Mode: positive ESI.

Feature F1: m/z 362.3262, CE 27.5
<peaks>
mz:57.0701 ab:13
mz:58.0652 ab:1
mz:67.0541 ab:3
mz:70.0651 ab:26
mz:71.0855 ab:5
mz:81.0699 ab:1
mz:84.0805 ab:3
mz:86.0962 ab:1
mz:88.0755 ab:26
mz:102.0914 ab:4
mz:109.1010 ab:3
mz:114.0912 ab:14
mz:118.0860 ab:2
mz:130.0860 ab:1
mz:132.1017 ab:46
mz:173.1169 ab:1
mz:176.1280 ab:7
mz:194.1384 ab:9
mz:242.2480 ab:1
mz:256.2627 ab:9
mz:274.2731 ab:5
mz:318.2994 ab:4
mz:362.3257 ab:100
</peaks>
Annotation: C20H44NO4+; most likely C20H44NO4 as [M]+. No structure assigned. Likely class: Organooxygen compounds. (p = 0.95).
Peaks: 362.3257 = precursor | 318.2994 = C18H40NO3+ (C2H4O lost) | 274.2731 = C16H36NO2+ (C4H8O2 lost) | 256.2627 = C16H34NO+ | 194.1384 = C8H20NO4+ | 176.1280 = C8H18NO3+ | 132.1017 = C6H14NO2+ | 118.0860 = C5H12NO2+ | 114.0912 = C6H12NO+ | 109.1010 = C8H13+ | 102.0914 = C5H12NO+ | 88.0755 = C4H10NO+ | 84.0805 = C5H10N+ | 71.0855 = C5H11+ | 70.0651 = C4H8N+ | 67.0541 = C5H7+ | 57.0701 = C4H9+
Ranked candidates for C20H44NO4 [M]+: CCCCCCCCCCCC[N+](CCO)(CCO)CCOCCO (in silico): 19% | something else: 81%

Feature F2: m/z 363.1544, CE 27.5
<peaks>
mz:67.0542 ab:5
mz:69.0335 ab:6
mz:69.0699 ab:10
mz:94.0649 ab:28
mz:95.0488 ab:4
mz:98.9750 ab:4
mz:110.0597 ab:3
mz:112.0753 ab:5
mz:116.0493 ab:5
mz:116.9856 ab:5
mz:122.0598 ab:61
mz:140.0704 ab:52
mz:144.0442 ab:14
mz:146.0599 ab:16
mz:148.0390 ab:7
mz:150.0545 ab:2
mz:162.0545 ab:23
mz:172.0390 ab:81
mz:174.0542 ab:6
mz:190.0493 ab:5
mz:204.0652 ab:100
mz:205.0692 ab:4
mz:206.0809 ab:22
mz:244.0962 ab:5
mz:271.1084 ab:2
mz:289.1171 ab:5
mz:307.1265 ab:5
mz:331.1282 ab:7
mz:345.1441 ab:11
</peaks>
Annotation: Ion formula C18H23N2O6+; adduct and structure open. (p = 0.98).
Peaks: 345.1441 = C18H21N2O5+ (H2O lost) | 331.1282 = C17H19N2O5+ (CH4O lost) | 289.1171 = C15H17N2O4+ (C3H6O2 lost) | 244.0962 = C14H14NO3+ | 206.0809 = C11H12NO3+ | 204.0652 = C11H10NO3+ | 190.0493 = C10H8NO3+ | 174.0542 = C10H8NO2+ | 172.0390 = C10H6NO2+ | 162.0545 = C9H8NO2+ | 148.0390 = C8H6NO2+ | 146.0599 = C9H8NO+ | 144.0442 = C9H6NO+ | 140.0704 = C7H10NO2+ | 122.0598 = C7H8NO+ | 116.0493 = C8H6N+ | 112.0753 = C6H10NO+ | 95.0488 = C6H7O+ | 94.0649 = C6H8N+ | 69.0699 = C5H9+ | 69.0335 = C4H5O+ | 67.0542 = C5H7+

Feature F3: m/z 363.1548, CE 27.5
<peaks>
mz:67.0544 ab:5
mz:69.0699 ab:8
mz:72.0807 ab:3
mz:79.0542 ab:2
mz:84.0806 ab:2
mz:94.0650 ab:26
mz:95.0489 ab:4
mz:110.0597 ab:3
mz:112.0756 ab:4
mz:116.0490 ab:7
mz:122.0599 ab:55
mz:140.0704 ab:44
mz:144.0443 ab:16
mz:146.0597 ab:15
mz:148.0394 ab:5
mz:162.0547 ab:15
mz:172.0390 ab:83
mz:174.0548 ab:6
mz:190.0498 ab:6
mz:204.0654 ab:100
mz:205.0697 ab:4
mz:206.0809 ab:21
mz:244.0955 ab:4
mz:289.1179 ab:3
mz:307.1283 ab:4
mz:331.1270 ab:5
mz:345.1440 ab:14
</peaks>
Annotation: Ion formula C18H23N2O6+; adduct and structure open. (p = 0.98).
Peaks: 345.1440 = C18H21N2O5+ (H2O lost) | 244.0955 = C14H14NO3+ | 206.0809 = C11H12NO3+ | 204.0654 = C11H10NO3+ | 190.0498 = C10H8NO3+ | 174.0548 = C10H8NO2+ | 172.0390 = C10H6NO2+ | 162.0547 = C9H8NO2+ | 148.0394 = C8H6NO2+ | 146.0597 = C9H8NO+ | 144.0443 = C9H6NO+ | 140.0704 = C7H10NO2+ | 122.0599 = C7H8NO+ | 116.0490 = C8H6N+ | 112.0756 = C6H10NO+ | 95.0489 = C6H7O+ | 94.0650 = C6H8N+ | 69.0699 = C5H9+ | 67.0544 = C5H7+

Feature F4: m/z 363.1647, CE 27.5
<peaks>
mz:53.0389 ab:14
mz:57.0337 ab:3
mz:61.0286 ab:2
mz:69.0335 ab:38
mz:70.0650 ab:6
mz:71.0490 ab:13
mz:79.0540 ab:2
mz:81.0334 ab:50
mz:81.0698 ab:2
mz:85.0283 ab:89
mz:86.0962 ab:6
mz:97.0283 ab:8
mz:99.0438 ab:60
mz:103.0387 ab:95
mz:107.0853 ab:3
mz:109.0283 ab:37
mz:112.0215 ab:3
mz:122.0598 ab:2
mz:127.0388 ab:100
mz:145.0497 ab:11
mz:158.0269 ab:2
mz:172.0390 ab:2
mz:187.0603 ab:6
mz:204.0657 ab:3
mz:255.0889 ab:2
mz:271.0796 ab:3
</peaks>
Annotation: Ion formula C16H27O9+; adduct and structure open. (p = 1.00).
Peaks: 187.0603 = C8H11O5+ | 145.0497 = C6H9O4+ | 127.0388 = C6H7O3+ | 109.0283 = C6H5O2+ | 103.0387 = C4H7O3+ | 99.0438 = C5H7O2+ | 97.0283 = C5H5O2+ | 85.0283 = C4H5O2+ | 81.0334 = C5H5O+ | 71.0490 = C4H7O+ | 69.0335 = C4H5O+ | 53.0389 = C4H5+

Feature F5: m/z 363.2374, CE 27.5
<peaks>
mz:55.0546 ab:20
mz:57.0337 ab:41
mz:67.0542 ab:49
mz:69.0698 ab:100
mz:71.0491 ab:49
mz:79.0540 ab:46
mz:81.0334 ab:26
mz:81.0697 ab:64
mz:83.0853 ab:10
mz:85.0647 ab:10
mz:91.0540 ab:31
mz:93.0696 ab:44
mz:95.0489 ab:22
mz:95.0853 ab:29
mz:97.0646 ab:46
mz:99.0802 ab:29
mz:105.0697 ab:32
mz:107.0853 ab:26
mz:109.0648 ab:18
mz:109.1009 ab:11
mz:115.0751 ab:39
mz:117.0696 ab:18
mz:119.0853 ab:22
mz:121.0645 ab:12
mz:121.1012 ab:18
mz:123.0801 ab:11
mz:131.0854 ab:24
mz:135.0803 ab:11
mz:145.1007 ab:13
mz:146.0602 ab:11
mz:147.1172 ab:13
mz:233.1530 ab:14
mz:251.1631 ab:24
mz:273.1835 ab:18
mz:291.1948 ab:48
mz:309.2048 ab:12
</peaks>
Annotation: C18H35O7+; most likely C18H34O7 as [M+H]+. No structure assigned. (p = 0.95).
Peaks: 309.2048 = C18H29O4+ (3 H2O lost) | 291.1948 = C18H27O3+ (H8O4 lost) | 273.1835 = C18H25O2+ (H10O5 lost) | 251.1631 = C15H23O3+ | 233.1530 = C15H21O2+ | 147.1172 = C11H15+ | 145.1007 = C11H13+ | 135.0803 = C9H11O+ | 131.0854 = C10H11+ | 123.0801 = C8H11O+ | 121.1012 = C9H13+ | 121.0645 = C8H9O+ | 119.0853 = C9H11+ | 117.0696 = C9H9+ | 115.0751 = C6H11O2+ | 109.1009 = C8H13+ | 109.0648 = C7H9O+ | 107.0853 = C8H11+ | 105.0697 = C8H9+ | 99.0802 = C6H11O+ | 97.0646 = C6H9O+ | 95.0853 = C7H11+ | 95.0489 = C6H7O+ | 93.0696 = C7H9+ | 91.0540 = C7H7+ | 85.0647 = C5H9O+ | 83.0853 = C6H11+ | 81.0697 = C6H9+ | 81.0334 = C5H5O+ | 79.0540 = C6H7+ | 71.0491 = C4H7O+ | 69.0698 = C5H9+ | 67.0542 = C5H7+ | 57.0337 = C3H5O+ | 55.0546 = C4H7+

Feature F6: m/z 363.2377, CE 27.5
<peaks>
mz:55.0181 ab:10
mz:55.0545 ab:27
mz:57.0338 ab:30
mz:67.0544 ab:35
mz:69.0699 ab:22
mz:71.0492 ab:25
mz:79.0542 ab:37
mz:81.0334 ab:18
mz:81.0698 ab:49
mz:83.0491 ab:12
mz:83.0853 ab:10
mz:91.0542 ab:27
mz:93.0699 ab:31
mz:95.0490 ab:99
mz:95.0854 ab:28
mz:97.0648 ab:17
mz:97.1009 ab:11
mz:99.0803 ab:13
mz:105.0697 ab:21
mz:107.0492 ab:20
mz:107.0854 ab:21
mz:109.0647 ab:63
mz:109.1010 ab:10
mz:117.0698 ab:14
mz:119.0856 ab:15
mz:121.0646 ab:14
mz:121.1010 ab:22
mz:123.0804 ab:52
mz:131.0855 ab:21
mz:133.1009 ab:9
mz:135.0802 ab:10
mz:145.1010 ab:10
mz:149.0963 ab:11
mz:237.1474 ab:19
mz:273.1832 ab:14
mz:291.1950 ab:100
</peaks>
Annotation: C18H35O7+; most likely C18H34O7 as [M+H]+. No structure assigned. (p = 0.94).
Peaks: 291.1950 = C18H27O3+ (H8O4 lost) | 149.0963 = C10H13O+ | 145.1010 = C11H13+ | 135.0802 = C9H11O+ | 133.1009 = C10H13+ | 131.0855 = C10H11+ | 123.0804 = C8H11O+ | 121.1010 = C9H13+ | 121.0646 = C8H9O+ | 119.0856 = C9H11+ | 117.0698 = C9H9+ | 109.1010 = C8H13+ | 109.0647 = C7H9O+ | 107.0854 = C8H11+ | 107.0492 = C7H7O+ | 105.0697 = C8H9+ | 99.0803 = C6H11O+ | 97.1009 = C7H13+ | 97.0648 = C6H9O+ | 95.0854 = C7H11+ | 95.0490 = C6H7O+ | 93.0699 = C7H9+ | 91.0542 = C7H7+ | 83.0853 = C6H11+ | 83.0491 = C5H7O+ | 81.0698 = C6H9+ | 81.0334 = C5H5O+ | 79.0542 = C6H7+ | 71.0492 = C4H7O+ | 69.0699 = C5H9+ | 67.0544 = C5H7+ | 57.0338 = C3H5O+ | 55.0545 = C4H7+ | 55.0181 = C3H3O+

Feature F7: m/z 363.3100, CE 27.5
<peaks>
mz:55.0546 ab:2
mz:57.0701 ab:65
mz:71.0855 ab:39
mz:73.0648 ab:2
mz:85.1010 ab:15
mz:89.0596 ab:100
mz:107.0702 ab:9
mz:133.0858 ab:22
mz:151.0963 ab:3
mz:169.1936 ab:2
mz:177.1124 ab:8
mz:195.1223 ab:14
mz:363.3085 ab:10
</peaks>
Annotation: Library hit: 3,6,9,12-Tetraoxatetracosan-1-ol; C20H42O5; [M+H]+; C(CCCCCCCCCC)COCCOCCOCCOCCO. Branching and double-bond position are not determined by this spectrum.
Peaks: 363.3085 = precursor | 195.1223 = C8H19O5+ | 151.0963 = C6H15O4+ | 107.0702 = C4H11O3+ | 85.1010 = C6H13+ | 73.0648 = C4H9O+ | 71.0855 = C5H11+ | 57.0701 = C4H9+ | 55.0546 = C4H7+

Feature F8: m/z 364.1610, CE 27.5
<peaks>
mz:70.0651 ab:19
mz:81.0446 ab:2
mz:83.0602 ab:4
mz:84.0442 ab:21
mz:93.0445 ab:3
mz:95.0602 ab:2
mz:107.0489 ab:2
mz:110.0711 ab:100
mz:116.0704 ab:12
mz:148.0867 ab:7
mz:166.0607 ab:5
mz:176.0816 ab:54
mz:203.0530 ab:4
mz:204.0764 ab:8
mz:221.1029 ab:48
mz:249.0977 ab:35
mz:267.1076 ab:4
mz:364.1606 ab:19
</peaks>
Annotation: Neutral formula C16H21N5O5 ([M+H]+); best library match Pglu-his-pro, SMILES C1CC(C(=O)O)N(C(=O)C(Cc2cnc[nH]2)NC(=O)C2CCC(=O)N2)C1. No standard was run, so an isomer is possible. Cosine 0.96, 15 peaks.
Peaks: 364.1606 = precursor | 267.1076 = C11H15N4O4+ (C5H7NO lost) | 249.0977 = C11H13N4O3+ | 221.1029 = C10H13N4O2+ | 204.0764 = C10H10N3O2+ | 176.0816 = C9H10N3O+ | 166.0607 = C7H8N3O2+ | 148.0867 = C8H10N3+ | 116.0704 = C5H10NO2+ | 110.0711 = C5H8N3+ histidine immonium | 95.0602 = C5H7N2+ | 93.0445 = C5H5N2+ | 84.0442 = C4H6NO+ | 83.0602 = C4H7N2+ | 81.0446 = C4H5N2+ | 70.0651 = C4H8N+ pyrrolinium (proline/pyrrolidine immonium)

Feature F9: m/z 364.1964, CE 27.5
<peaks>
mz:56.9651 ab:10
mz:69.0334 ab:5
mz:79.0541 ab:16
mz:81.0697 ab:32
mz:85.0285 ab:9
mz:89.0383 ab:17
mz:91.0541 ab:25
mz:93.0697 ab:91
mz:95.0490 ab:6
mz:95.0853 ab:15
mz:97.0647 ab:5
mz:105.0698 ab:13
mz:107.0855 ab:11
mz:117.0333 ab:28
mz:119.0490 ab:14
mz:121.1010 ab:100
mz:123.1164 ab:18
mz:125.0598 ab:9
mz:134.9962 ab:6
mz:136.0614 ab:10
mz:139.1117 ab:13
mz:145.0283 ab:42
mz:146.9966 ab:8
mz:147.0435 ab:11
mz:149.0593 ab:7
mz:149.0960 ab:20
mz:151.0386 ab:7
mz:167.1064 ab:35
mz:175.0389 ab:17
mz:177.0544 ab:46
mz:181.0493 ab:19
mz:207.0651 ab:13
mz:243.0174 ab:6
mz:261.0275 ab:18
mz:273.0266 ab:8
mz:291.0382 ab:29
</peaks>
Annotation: C16H30NO8+; most likely C16H26O8 as [M+NH4]+. No structure assigned. (p = 0.99).
Peaks: 181.0493 = C9H9O4+ | 177.0544 = C10H9O3+ | 175.0389 = C10H7O3+ | 167.1064 = C10H15O2+ | 151.0386 = C8H7O3+ | 149.0960 = C10H13O+ | 149.0593 = C9H9O2+ | 147.0435 = C9H7O2+ | 145.0283 = C9H5O2+ | 139.1117 = C9H15O+ | 125.0598 = C7H9O2+ | 123.1164 = C9H15+ | 121.1010 = C9H13+ | 119.0490 = C8H7O+ | 117.0333 = C8H5O+ | 107.0855 = C8H11+ | 105.0698 = C8H9+ | 97.0647 = C6H9O+ | 95.0853 = C7H11+ | 95.0490 = C6H7O+ | 93.0697 = C7H9+ | 91.0541 = C7H7+ | 89.0383 = C7H5+ | 85.0285 = C4H5O2+ | 81.0697 = C6H9+ | 79.0541 = C6H7+ | 69.0334 = C4H5O+
Ranked candidates for C16H26O8 [M+NH4]+: Glucosyl 6-hydroxy-2,6-dimethyl-2E,7-octadienoate, C=CC(C)(O)CCC=C(C)C(=O)OC1OC(CO)C(O)C(O)C1O: 8% | CC(=CCO)CCC=C(C)C(=O)OC1OC(CO)C(O)C(O)C1O: 5% | CC(=CCO)CCC=C(C)C(=O)OCC1OC(O)C(O)C(O)C1O: 3% | something else: 84%

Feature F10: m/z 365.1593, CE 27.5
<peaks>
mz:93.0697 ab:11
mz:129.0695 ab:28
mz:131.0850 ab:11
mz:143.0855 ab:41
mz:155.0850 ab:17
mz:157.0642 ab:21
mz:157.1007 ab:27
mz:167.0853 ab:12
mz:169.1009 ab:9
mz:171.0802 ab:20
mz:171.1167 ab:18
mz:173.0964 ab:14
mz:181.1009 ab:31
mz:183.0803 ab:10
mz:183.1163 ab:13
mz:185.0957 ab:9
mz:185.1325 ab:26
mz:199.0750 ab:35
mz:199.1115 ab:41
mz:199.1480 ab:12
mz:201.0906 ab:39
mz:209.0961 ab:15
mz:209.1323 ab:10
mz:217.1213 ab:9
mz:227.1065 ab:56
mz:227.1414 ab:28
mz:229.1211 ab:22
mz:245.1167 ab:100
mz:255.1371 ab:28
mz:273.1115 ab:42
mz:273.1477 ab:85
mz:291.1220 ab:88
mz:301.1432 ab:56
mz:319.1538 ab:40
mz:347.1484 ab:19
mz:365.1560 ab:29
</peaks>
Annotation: C19H25O7+; most likely C19H24O7 as [M+H]+. No structure assigned. (p = 0.81).
Peaks: 365.1560 = precursor | 347.1484 = C19H23O6+ (H2O lost) | 319.1538 = C18H23O5+ (CH2O2 lost) | 301.1432 = C18H21O4+ (CH2O2 + H2O lost) | 291.1220 = C16H19O5+ (C3H6O2 lost) | 273.1477 = C17H21O3+ (C2H4O4 lost) | 273.1115 = C16H17O4+ (C3H8O3 lost) | 255.1371 = C17H19O2+ | 245.1167 = C15H17O3+ | 229.1211 = C15H17O2+ | 227.1065 = C15H15O2+ | 217.1213 = C14H17O2+ | 209.1323 = C16H17+ | 201.0906 = C13H13O2+ | 199.1480 = C15H19+ | 199.1115 = C14H15O+ | 199.0750 = C13H11O2+ | 185.1325 = C14H17+ | 185.0957 = C13H13O+ | 183.1163 = C14H15+ | 183.0803 = C13H11O+ | 181.1009 = C14H13+ | 173.0964 = C12H13O+ | 171.1167 = C13H15+ | 171.0802 = C12H11O+ | 169.1009 = C13H13+ | 167.0853 = C13H11+ | 157.1007 = C12H13+ | 157.0642 = C11H9O+ | 155.0850 = C12H11+ | 143.0855 = C11H11+ | 131.0850 = C10H11+ | 129.0695 = C10H9+ | 93.0697 = C7H9+

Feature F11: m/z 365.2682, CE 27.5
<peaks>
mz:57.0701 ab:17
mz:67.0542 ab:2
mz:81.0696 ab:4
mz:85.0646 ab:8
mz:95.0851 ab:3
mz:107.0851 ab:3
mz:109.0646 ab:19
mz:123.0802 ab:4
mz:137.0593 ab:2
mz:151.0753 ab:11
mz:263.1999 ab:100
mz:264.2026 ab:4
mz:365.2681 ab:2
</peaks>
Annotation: Ion formula C22H37O4+; adduct and structure open. (p = 0.95).
Peaks: 365.2681 = precursor | 263.1999 = C17H27O2+ | 151.0753 = C9H11O2+ | 109.0646 = C7H9O+ | 85.0646 = C5H9O+ | 57.0701 = C4H9+

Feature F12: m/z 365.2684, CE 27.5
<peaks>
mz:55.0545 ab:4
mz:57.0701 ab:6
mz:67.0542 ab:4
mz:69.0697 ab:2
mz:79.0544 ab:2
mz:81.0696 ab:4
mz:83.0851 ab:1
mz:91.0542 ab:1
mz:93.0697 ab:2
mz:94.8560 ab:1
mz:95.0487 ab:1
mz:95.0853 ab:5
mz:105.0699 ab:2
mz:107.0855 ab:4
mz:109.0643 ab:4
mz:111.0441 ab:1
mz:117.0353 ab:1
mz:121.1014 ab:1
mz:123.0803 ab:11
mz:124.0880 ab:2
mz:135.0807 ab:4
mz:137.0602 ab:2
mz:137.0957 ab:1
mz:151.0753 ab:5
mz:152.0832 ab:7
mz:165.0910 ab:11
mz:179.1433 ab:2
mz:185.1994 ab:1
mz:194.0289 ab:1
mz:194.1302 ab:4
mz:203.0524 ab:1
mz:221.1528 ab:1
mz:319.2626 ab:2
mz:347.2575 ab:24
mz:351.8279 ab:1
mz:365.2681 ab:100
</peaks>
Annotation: Ion formula C22H37O4+; adduct and structure open. (p = 0.99).
Peaks: 365.2681 = precursor | 347.2575 = C22H35O3+ (H2O lost) | 319.2626 = C21H35O2+ (CH2O2 lost) | 221.1528 = C14H21O2+ | 194.1302 = C12H18O2+• | 179.1433 = C12H19O+ | 165.0910 = C10H13O2+ | 152.0832 = C9H12O2+• | 151.0753 = C9H11O2+ | 137.0957 = C9H13O+ | 137.0602 = C8H9O2+ | 135.0807 = C9H11O+ | 123.0803 = C8H11O+ | 121.1014 = C9H13+ | 111.0441 = C6H7O2+ | 109.0643 = C7H9O+ | 107.0855 = C8H11+ | 105.0699 = C8H9+ | 95.0853 = C7H11+ | 95.0487 = C6H7O+ | 93.0697 = C7H9+ | 91.0542 = C7H7+ | 83.0851 = C6H11+ | 81.0696 = C6H9+ | 79.0544 = C6H7+ | 69.0697 = C5H9+ | 67.0542 = C5H7+ | 57.0701 = C4H9+ | 55.0545 = C4H7+

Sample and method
Study organism: Glycine max
Instrument: Q Exactive
Study: Reference metabolome of Glycine max, several tissues, redundant spectra removed
